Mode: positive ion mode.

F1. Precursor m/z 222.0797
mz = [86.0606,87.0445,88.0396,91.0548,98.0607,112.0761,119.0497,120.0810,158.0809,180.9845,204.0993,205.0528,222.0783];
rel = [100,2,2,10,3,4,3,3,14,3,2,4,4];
Fragments: 158.0809 C7H12NO3+, 91.0548 C7H7+, 86.0606 C4H8NO+. Ion C8H16NO4S+, likely [M+H]+ of C8H15NO4S; structure open. Confidence 0.81. Eluted at 294 s.

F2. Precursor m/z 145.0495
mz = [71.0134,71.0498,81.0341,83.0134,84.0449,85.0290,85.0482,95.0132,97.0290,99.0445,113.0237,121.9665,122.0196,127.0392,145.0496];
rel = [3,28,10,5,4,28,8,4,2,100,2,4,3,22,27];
Main product ions: 99.0445 C5H7O2+, 85.0290 C4H5O2+. Composition C6H9O4+; not identified further. Confidence 1.00. Eluted at 309 s.

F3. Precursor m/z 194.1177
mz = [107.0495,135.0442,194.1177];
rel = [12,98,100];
Peaks explained: 135.0442 C8H7O2+, 107.0495 C7H7O+. Composition C11H16NO2+; not identified further. Confidence 1.00. Eluted at 302 s.

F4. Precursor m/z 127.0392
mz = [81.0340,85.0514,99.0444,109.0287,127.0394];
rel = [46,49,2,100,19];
Composition C6H7O3+; not identified further. Likely class: Phenols. Confidence 1.00. Eluted at 307 s.

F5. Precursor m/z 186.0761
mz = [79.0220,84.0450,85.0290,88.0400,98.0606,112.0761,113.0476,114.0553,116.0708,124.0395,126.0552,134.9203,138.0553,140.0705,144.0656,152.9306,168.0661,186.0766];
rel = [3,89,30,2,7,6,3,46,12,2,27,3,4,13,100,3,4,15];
Assigned ions: 144.0656 C6H10NO3+, 114.0553 C5H8NO2+, 84.0450 C4H6NO+. Composition C8H12NO4+; not identified further. Confidence 1.00. Eluted at 300 s.

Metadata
Study organism: Streptomyces
Mass spectrometer: Q Exactive
Extract: methanol
Data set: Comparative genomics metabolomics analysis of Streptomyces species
